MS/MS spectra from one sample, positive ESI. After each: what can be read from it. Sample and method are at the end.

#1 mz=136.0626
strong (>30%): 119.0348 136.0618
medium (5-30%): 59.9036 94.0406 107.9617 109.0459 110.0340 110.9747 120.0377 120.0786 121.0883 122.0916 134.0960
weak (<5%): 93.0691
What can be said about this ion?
Composition C5H6N5+; not identified further. Eluted at 18 s.
Peak assignments: 136.0618 precursor; 119.0348 C5H3N4+ loss of NH3; 94.0406 C4H4N3+ loss of CH2N2

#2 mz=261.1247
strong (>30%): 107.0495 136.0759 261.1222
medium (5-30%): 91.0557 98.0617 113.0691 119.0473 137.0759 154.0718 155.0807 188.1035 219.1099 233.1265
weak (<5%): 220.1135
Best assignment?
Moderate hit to cyclo(tyrosyl-prolyl), O=C1C(Cc2ccc(O)cc2)N=C(O)C2CCCN12; C14H16N2O3 as [M+H]+. The formula is firmer than the structure. Eluted at 117 s.
Peak assignments: 261.1222 precursor; 233.1265 C13H17N2O2+ loss of CO; 155.0807 C7H11N2O2+; 136.0759 C8H10NO+; 119.0473 C8H7O+; 113.0691 C5H9N2O+; 107.0495 C7H7O+; 98.0617 C5H8NO+; 91.0557 C7H7+

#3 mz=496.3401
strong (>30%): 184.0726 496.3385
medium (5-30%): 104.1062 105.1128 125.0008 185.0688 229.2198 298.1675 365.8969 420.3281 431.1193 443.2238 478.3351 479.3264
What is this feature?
Fragments are those of a lysophosphatidylcholine. Mass fits LPC 16:0, C24H50NO7P, as [M+H]+. The spectrum gives chain length, not branching or attachment site. Eluted at 548 s.
Peak assignments: 496.3385 precursor; 184.0726 C5H15NO4P+; 125.0008 C2H6O4P+; 104.1062 C5H14NO+

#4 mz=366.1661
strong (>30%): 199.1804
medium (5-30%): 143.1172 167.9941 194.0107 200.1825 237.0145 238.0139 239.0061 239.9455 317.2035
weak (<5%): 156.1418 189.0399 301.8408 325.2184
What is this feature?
C18H28N3OS2+; most likely C18H27N3OS2 as [M+H]+. No structure assigned. Eluted at 569 s.
Peak assignments: 237.0145 C10H9N2OS2+; 199.1804 C11H23N2O+; 194.0107 C9H8NS2+; 189.0399 C8H13OS2+; 167.9941 C7H6NS2+; 143.1172 C7H15N2O+

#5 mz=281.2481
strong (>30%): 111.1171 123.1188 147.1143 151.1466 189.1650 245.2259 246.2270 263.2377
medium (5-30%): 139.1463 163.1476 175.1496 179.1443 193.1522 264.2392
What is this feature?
Composition C18H33O2+; not identified further. Eluted at 580 s.
Peak assignments: 263.2377 C18H31O+ loss of H2O; 245.2259 C18H29+ loss of 2 H2O; 179.1443 C12H19O+; 163.1476 C12H19+; 151.1466 C11H19+; 139.1463 C10H19+; 111.1171 C8H15+

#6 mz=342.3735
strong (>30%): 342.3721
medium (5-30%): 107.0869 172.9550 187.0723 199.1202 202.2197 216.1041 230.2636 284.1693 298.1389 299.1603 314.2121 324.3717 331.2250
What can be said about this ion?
No confident match or formula. Eluted at 603 s.

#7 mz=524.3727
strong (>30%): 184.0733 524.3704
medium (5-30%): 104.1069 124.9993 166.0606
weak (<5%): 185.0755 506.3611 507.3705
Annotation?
[M+H]+ of LPC 18:0, C26H54NO7P (rule-based lipid annotation). Eluted at 609 s.
Peak assignments: 524.3704 precursor; 166.0606 C5H13NO3P+; 124.9993 C2H6O4P+; 104.1069 C5H14NO+

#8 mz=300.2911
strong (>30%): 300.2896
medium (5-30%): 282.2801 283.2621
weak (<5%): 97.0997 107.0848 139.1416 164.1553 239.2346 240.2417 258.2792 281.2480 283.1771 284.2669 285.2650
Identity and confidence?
C18H38NO2+; most likely C18H37NO2 as [M+H]+. No structure assigned. Eluted at 640 s.
Peak assignments: 300.2896 precursor; 283.2621 C18H35O2+ loss of NH3; 282.2801 C18H36NO+ loss of H2O; 258.2792 C16H36NO+ loss of C2H2O; 239.2346 C16H31O+ loss of C2H7NO; 107.0848 C8H11+; 97.0997 C7H13+
Chance of each structure for C18H37NO2 [M+H]+: Palmitoylethanolamide, CCCCCCCCCCCCCCCC(=O)NCCO: 21%; other: 79%

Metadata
Sample origin: Streptococcus sobrinus
MS platform: maXis
Material: biofilm extract
Data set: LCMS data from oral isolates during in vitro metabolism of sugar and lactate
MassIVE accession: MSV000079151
